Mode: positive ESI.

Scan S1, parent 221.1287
10-100%	70.0655 [C4H8N+] 84.0810 [C5H10N+] 86.0603 [C4H8NO+] 96.0443 [C5H6NO+] 109.0763 [C6H9N2+] 110.0966 [C7H12N+] 111.0921 [C6H11N2+] 112.0758 [C6H10NO+] 125.0711 [C6H9N2O+ (C6H8O lost)] 139.0871 [C7H11N2O+ (C5H6O lost)] 151.0868 [C8H11N2O+ (C4H6O lost)] 153.1028 [C8H13N2O+ (C4H4O lost)] 163.0868 [C9H11N2O+ (C3H6O lost)] 177.1026 [C10H13N2O+ (C2H4O lost)] 191.1181 [C11H15N2O+ (CH2O lost)] 194.1290 195.1128 [C10H15N2O2+ (C2H2 lost)] 195.1505 204.1015 [C12H14NO2+ (NH3 lost)] 205.0975 [C11H13N2O2+ (CH4 lost)] 205.1335 221.1280 [precursor]
Best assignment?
Ion formula probably C12H17N2O2+. Estimated probability 0.80. Observed at 0.8 min.

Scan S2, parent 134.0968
10-100%	105.0701 [C8H9+ (CH3N lost)]
0-10%	82.0654 94.0650 95.0609 109.0763 110.0603
Annotation?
The ion is C9H12N+. Possibly formed in the source. Estimated probability 0.96. Observed at 0.8 min.

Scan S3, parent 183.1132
10-100%	70.0655 [C4H8N+] 72.0812 [C4H10N+] 84.0810 [C5H10N+ (C4H5NO2 lost)] 100.0759 [C5H10NO+ (C4H5NO lost)] 112.0759 [C6H10NO+ (C3H5NO lost)] 115.0870 [C5H11N2O+ (C4H4O lost)] 125.1077 [C7H13N2+ (C2H2O2 lost)] 126.0917 [C7H12NO+ (C2H3NO lost)] 140.0711 [C7H10NO2+ (C2H5N lost)] 143.1185 154.0868 [C8H12NO2+ (CH3N lost)] 155.1182 [C8H15N2O+ (CO lost)] 167.1188 168.1028 168.1387
0-10%	84.9598 86.0965 [C5H12N+ (C4H3NO2 lost)] 113.0795 124.0757 [C7H10NO+ (C2H5NO lost)] 139.0872 [C7H11N2O+ (C2H4O lost)] 140.1074 [C8H14NO+ (HNCO lost)] 141.1028 [C7H13N2O+ (C2H2O lost)]
What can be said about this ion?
Ion formula probably C9H15N2O2+. Estimated probability 0.76. Observed at 0.7 min.

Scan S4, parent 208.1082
10-100%	70.0655 [C4H8N+] 83.0605 [C4H7N2+] 84.0809 [C5H10N+] 137.0714 [C7H9N2O+ (C3H5NO lost)] 149.0711 [C8H9N2O+ (C2H5NO lost)] 149.1074 [C9H13N2+ (CHNO2 lost)] 163.0867 [C9H11N2O+ (CH3NO lost)] 180.1141 [C9H14N3O+ (CO lost)] 189.1022 190.0985 [C10H12N3O+ (H2O lost)] 191.0819 [C10H11N2O2+ (NH3 lost)] 191.1182 208.1088 [precursor]
0-10%	109.0762 [C6H9N2+ (C4H5NO2 lost)] 123.0918 [C7H11N2+ (C3H3NO2 lost)] 136.0760 [C8H10NO+ (C2H4N2O lost)] 137.1080 [C8H13N2+ (C2HNO2 lost)] 148.0758 [C9H10NO+ (CH4N2O lost)] 162.0915 163.1229 177.1026 190.1233
Annotation?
The ion is C10H14N3O2+. Estimated probability 0.99. Observed at 0.7 min.

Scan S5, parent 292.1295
10-100%	84.0446 [C4H6NO+] 107.0493 [C7H7O+] 136.0762 [C8H10NO+] 202.0869 [C12H12NO2+ (C2H6N2O2 lost)] 247.1082 [C13H15N2O3+ (CH3NO lost)]
0-10%	70.0656 [C4H8N+] 120.0812 125.0716 137.0794 145.0977 153.0659 [C7H9N2O2+] 177.1024 [C10H13N2O+] 248.1105 274.1552 292.1274 [precursor]
What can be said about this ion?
Ion formula probably C14H18N3O4+. Likely class: Carboxylic acids and derivatives. Estimated probability 0.76. Observed at 0.6 min.

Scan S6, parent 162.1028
10-100%	95.0604 [C5H7N2+ (C4H5N lost)] 162.1028 [precursor]
0-10%	53.9936 68.0497 [C4H6N+ (C5H6N2 lost)] 83.9761 93.1028 105.0339 111.8953 121.0764 [C7H9N2+ (C2H3N lost)] 133.0641 [C7H7N3+•] 135.0920 [C8H11N2+ (HCN lost)] 145.0763 [C9H9N2+ (NH3 lost)]
Annotation?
C9H12N3+; most likely C9H11N3 as [M+H]+. No structure assigned. Estimated probability 0.74. Observed at 0.6 min.

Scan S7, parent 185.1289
10-100%	70.0655 [C4H8N+] 98.0604 [C5H8NO+ (C4H9NO lost)] 115.0870 [C5H11N2O+ (C4H6O lost)] 126.0919 [C7H12NO+ (C2H5NO lost)] 140.1078 [C8H14NO+ (CH3NO lost)] 151.0867 [C8H11N2O+ (CH6O lost)] 155.1182 [C8H15N2O+ (CH2O lost)] 168.1025 [C9H14NO2+ (NH3 lost)] 185.1287 [precursor]
0-10%	72.0810 [C4H10N+] 112.0758 [C6H10NO+ (C3H7NO lost)] 124.0761 [C7H10NO+ (C2H7NO lost)] 125.0716 [C6H9N2O+ (C3H8O lost)] 125.1082 [C7H13N2+ (C2H4O2 lost)] 138.0918 [C8H12NO+ (CH5NO lost)] 139.0864 [C7H11N2O+ (C2H6O lost)] 140.0710 [C7H10NO2+ (C2H7N lost)] 143.1186 [C7H15N2O+ (C2H2O lost)] 154.0867 [C8H12NO2+ (CH5N lost)] 167.0818 167.1183 [C9H15N2O+ (H2O lost)] 168.1384
Identity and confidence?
The ion is C9H17N2O2+. Estimated probability 0.99. Observed at 0.8 min.

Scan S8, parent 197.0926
10-100%	70.0655 [C4H8N+] 72.0811 [C4H10N+] 83.0607 [C4H7N2+] 84.0809 [C5H10N+] 109.0760 [C6H9N2+ (C3H4O3 lost)] 110.0605 [C6H8NO+ (C3H5NO2 lost)] 124.0761 [C7H10NO+ (C2H3NO2 lost)] 134.0606 [C8H8NO+ (CH5NO2 lost)] 137.0717 [C7H9N2O+ (C2H4O2 lost)] 137.1081 151.0869 [C8H11N2O+ (CH2O2 lost)] 151.1231 152.0710 [C8H10NO2+ (CH3NO lost)] 154.0870 [C8H12NO2+ (HNCO lost)] 162.0552 [C9H8NO2+ (H2O + NH3 lost)] 165.1025 167.1187 169.0973 [C8H13N2O2+ (CO lost)] 179.0819 [C9H11N2O2+ (H2O lost)] 179.1180 180.1217 197.0933 [precursor]
Best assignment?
The ion is C9H13N2O3+. Estimated probability 0.91. Observed at 0.7 min.

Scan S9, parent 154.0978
10-100%	70.0655 [C4H8N+ (C3H4N2O lost)] 109.0763 [C6H9N2+ (CH3NO lost)] 127.0868 [C6H11N2O+ (HCN lost)]
0-10%	82.0652 110.0603 [C6H8NO+ (CH4N2 lost)] 136.0761 137.0601 154.0963 [precursor]
Best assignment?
The ion is C7H12N3O+. Estimated probability 1.00. Observed at 0.6 min.
Ranked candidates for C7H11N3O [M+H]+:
1-(cyanomethyl)pyrrolidine-2-carboxamide, N#CCN1CCCC1C(N)=O: 46%
none of these: 54%

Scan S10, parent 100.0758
10-100%	57.0704 [C4H9+ (HNCO lost)] 58.0657 [C3H8N+ (C2H2O lost)] 60.0449 [C2H6NO+ (C3H4 lost)] 60.0813 74.0968 84.0810 85.0650
0-10%	55.0547 [C4H7+ (CH3NO lost)] 56.0499 [C3H6N+ (C2H4O lost)] 56.0583 56.9084 56.9653 57.0340 [C3H5O+ (C2H5N lost)] 67.0546 71.9180 72.0810 73.0526 74.0604 [C3H8NO+ (C2H2 lost)] 84.0449 [C4H6NO+ (CH4 lost)] 84.0528 84.9600 94.9822
What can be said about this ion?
The ion is C5H10NO+. Estimated probability 0.99. Observed at 0.8 min.
Ranked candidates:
Butyl isocyanate, CCCCN=C=O as [M+H]+: 8%
Cyclopentenone, O=C1C=CCC1 as [M+NH4]+: 4%
none of these: 88%

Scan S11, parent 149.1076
10-100%	149.1077 [precursor]
0-10%	55.0548 [C4H7+ (C5H6N2 lost)] 82.0139 82.0654 [C5H8N+ (C4H5N lost)] 91.0544 [C7H7+ (C2H6N2 lost)] 105.0339 106.0653 [C7H8N+ (C2H5N lost)] 107.0606 [C6H7N2+ (C3H6 lost)] 108.0809 [C7H10N+ (C2H3N lost)] 109.0763 [C6H9N2+ (C3H4 lost)] 110.0088 110.0602 120.0811 [C8H10N+ (CH3N lost)] 121.0763 [C7H9N2+ (C2H4 lost)] 122.0603 123.0919 [C7H11N2+ (C2H2 lost)] 128.0195 132.0449 132.0809 [C9H10N+ (NH3 lost)] 133.0761 [C8H9N2+ (CH4 lost)] 134.0969
Best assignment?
The ion is C9H13N2+. Estimated probability 0.95. Observed at 0.7 min.

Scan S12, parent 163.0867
10-100%	70.0655 [C4H8N+ (C5H3NO lost)] 94.0289 [C5H4NO+ (C4H7N lost)] 94.0653 [C6H8N+ (C3H3NO lost)] 105.0339 [C7H5O+ (C2H6N2 lost)] 108.0809 [C7H10N+ (C2HNO lost)] 109.0764 [C6H9N2+ (C3H2O lost)] 120.0812 [C8H10N+ (HNCO lost)] 134.0969 136.0762 [C8H10NO+ (HCN lost)] 137.0713 [C7H9N2O+ (C2H2 lost)] 137.1078 146.0604 [C9H8NO+ (NH3 lost)] 147.0553 [C8H7N2O+ (CH4 lost)] 147.0920
0-10%	80.0498 [C5H6N+ (C4H5NO lost)] 121.0763 [C7H9N2+ (C2H2O lost)] 122.0967 123.0920 124.0766 [C7H10NO+ (C2HN lost)] 138.0920 148.0765 148.1123
Best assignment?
The ion is C9H11N2O+. Estimated probability 0.97. Observed at 0.7 min.

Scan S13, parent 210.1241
10-100%	70.0656 [C4H8N+] 72.0811 [C4H10N+] 84.0810 [C5H10N+] 100.0756 [C5H10NO+] 105.0338 [C7H5O+] 111.0918 [C6H11N2+ (C4H5NO2 lost)] 112.0757 [C6H10NO+ (C4H6N2O lost)] 127.0869 [C6H11N2O+ (C4H5NO lost)] 149.0602 [C9H9O2+ (CH7N3 lost)] 150.0914 [C9H12NO+ (CH4N2O lost)] 151.0869 [C8H11N2O+ (C2H5NO lost)] 165.0660 [C8H9N2O2+ (C2H7N lost)] 165.1026 [C9H13N2O+ (CH3NO lost)] 166.0862 [C9H12NO2+ (CH4N2 lost)] 167.1189 [C9H15N2O+ (HNCO lost)] 178.0974 [C9H12N3O+ (CH4O lost)] 179.0822 [C9H11N2O2+ (CH5N lost)] 181.1344 192.1139 [C10H14N3O+ (H2O lost)] 193.0980 [C10H13N2O2+ (NH3 lost)] 193.1340 210.1251 [precursor]
What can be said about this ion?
The ion is C10H16N3O2+. Estimated probability 0.99. Observed at 0.8 min.

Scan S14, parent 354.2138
10-100%	70.0655 [C4H8N+] 72.0813 [C4H10N+] 115.0869 [C5H11N2O+] 127.0870 [C6H11N2O+] 129.1026 [C6H13N2O+] 155.0817 [C7H11N2O2+] 209.0927 [C10H13N2O3+] 226.1186 [C10H16N3O3+]
0-10%	86.0603 [C4H8NO+] 128.0902 130.1060 141.1027 [C7H13N2O+] 169.0978 [C8H13N2O2+] 173.0927 200.1394 [C9H18N3O2+] 208.1079 [C10H14N3O2+] 210.1254 212.1031 [C9H14N3O3+] 226.1569 255.1442 283.1416 [C12H19N4O4+ (C4H9N lost)] 319.1779 [C16H23N4O3+ (H2O + NH3 lost)]
Best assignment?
C16H28N5O4+; most likely C16H27N5O4 as [M+H]+. No structure assigned. Estimated probability 0.96. Observed at 0.6 min.
Ranked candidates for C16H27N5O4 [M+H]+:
CC(NC(=O)C1CCCN1C(=O)CN)C(=O)NCC(=O)N1CCCC1 (in silico): 9%
CNC(=O)C1CCCN1C(=O)C(C)NC(=O)C1CCCN1C(=O)CN (in silico): 3%
none of these: 88%

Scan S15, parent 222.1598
10-100%	70.0655 [C4H8N+] 84.0809 [C5H10N+] 110.0968 [C7H12N+] 120.0810 [C8H10N+] 123.0918 [C7H11N2+ (C5H9NO lost)] 136.0766 [C8H10NO+ (C4H10N2 lost)] 151.1231 [C9H15N2+ (C3H5NO lost)] 195.1500 [C11H19N2O+ (HCN lost)] 222.1603 [precursor]
0-10%	86.0965 [C5H12N+] 109.0761 [C6H9N2+] 111.0554 [C5H7N2O+] 125.0710 [C6H9N2O+ (C6H11N lost)] 139.0866 [C7H11N2O+ (C5H9N lost)] 151.0870 [C8H11N2O+ (C4H9N lost)] 153.1023 [C8H13N2O+ (C4H7N lost)] 163.0865 [C9H11N2O+ (C3H9N lost)] 177.1027 [C10H13N2O+ (C2H7N lost)] 191.1180 [C11H15N2O+ (CH5N lost)] 195.1137 205.0972 205.1325
What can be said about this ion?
The ion is C12H20N3O+. Estimated probability 0.90. Observed at 0.7 min.

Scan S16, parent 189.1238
10-100%	86.0967 [C5H12N+] 132.1023 [C6H14NO2+ (C2H3NO lost)] 143.1183 [C7H15N2O+ (CH2O2 lost)]
0-10%	125.0963 133.1058 161.1072
Identity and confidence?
C8H17N2O3+; most likely C8H16N2O3 as [M+H]+. No structure assigned. Estimated probability 0.98. Observed at 0.6 min.
Ranked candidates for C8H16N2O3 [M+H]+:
Gly-Ile, CCC(C)C(NC(=O)CN)C(=O)O: 16%
Gly-Leu, CC(C)CC(NC(=O)CN)C(=O)O: 12%
none of these: 72%

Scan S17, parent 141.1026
10-100%	82.0654 [C5H8N+ (C2H5NO lost)] 85.0762 [C4H9N2+ (C3H4O lost)] 98.0602 [C5H8NO+ (C2H5N lost)] 99.0918 [C5H11N2+ (C2H2O lost)] 113.9641 141.1032 [precursor]
0-10%	55.0547 56.9427 70.0655 72.0808 72.9375 96.0810 97.9691 100.0757 [C5H10NO+ (C2H3N lost)] 110.0602 [C6H8NO+ (CH5N lost)] 114.0914 [C6H12NO+ (HCN lost)] 124.0760 [C7H10NO+ (NH3 lost)]
Which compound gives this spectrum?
The ion is C7H13N2O+. Possibly formed in the source. Estimated probability 0.99. Observed at 0.6 min.

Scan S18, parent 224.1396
10-100%	70.0655 [C4H8N+] 84.0447 [C4H6NO+] 84.0808 [C5H10N+] 86.0967 [C5H12N+] 109.0763 [C6H9N2+] 112.0757 [C6H10NO+] 113.0712 [C5H9N2O+] 115.0870 [C5H11N2O+] 116.0709 [C5H10NO2+] 124.0765 [C7H10NO+] 127.0870 [C6H11N2O+ (C5H7NO lost)] 139.0508 [C6H7N2O2+ (C5H11N lost)] 140.0709 [C7H10NO2+ (C4H8N2 lost)] 181.0974 [C9H13N2O2+ (C2H5N lost)] 208.1084 [C10H14N3O2+ (CH4 lost)] 209.0924 209.1288
0-10%	72.0811 [C4H10N+] 86.0604 [C4H8NO+] 98.0603 [C5H8NO+] 139.0869 [C7H11N2O+ (C4H7NO lost)] 181.1340 [C10H17N2O+ (HNCO lost)]
Which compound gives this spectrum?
The ion is C11H18N3O2+. Estimated probability 0.91. Observed at 0.8 min.

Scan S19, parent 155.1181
10-100%	70.0655 [C4H8N+ (C4H7NO lost)] 83.0493 [C5H7O+ (C3H8N2 lost)] 86.0966 [C5H12N+ (C3H3NO lost)] 87.1001 97.0649 [C6H9O+ (C2H6N2 lost)] 98.0602 [C5H8NO+ (C3H7N lost)] 106.9921 110.0603 [C6H8NO+ (C2H7N lost)] 112.0759 [C6H10NO+ (C2H5N lost)] 115.0869 [C5H11N2O+ (C3H4 lost)] 116.0708 129.1026 [C6H13N2O+ (C2H2 lost)] 140.0702 140.1076
0-10%	72.0811 [C4H10N+ (C4H5NO lost)] 96.0444 [C5H6NO+ (C3H9N lost)] 100.1122 [C6H14N+ (C2HNO lost)] 113.0711 [C5H9N2O+ (C3H6 lost)] 114.0561 139.0763 139.0863 [C7H11N2O+ (CH4 lost)] 139.0957
What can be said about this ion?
The ion is C8H15N2O+. Estimated probability 0.99. Observed at 0.7 min.

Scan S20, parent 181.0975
10-100%	70.0655 [C4H8N+] 111.0919 [C6H11N2+ (C3H2O2 lost)] 136.0760 [C8H10NO+ (CH3NO lost)] 149.1074 153.1025 [C8H13N2O+ (CO lost)] 163.0867 [C9H11N2O+ (H2O lost)] 163.1232 181.0975 [precursor]
0-10%	80.0498 [C5H6N+] 94.0289 [C5H4NO+ (C4H9NO lost)] 94.0653 [C6H8N+ (C3H5NO2 lost)] 105.0337 [C7H5O+ (C2H8N2O lost)] 111.9689 112.0872 112.0952 122.0607 [C7H8NO+ (C2H5NO lost)] 135.0921 [C8H11N2+ (CH2O2 lost)] 137.0713 [C7H9N2O+ (C2H4O lost)] 150.0916 151.0502 [C7H7N2O2+ (C2H6 lost)] 164.0703 [C9H10NO2+ (NH3 lost)] 164.1066
Annotation?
The ion is C9H13N2O2+. Estimated probability 0.99. Observed at 0.6 min.

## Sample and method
Organism or sample type: Homo sapiens
Instrument: Q Exactive
Preparation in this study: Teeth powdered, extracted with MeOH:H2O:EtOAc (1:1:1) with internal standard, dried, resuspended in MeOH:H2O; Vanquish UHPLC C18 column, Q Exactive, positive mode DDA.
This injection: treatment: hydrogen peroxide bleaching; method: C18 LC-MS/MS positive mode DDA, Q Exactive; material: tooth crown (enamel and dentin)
Project: phase 3 300 human teeth samples
MassIVE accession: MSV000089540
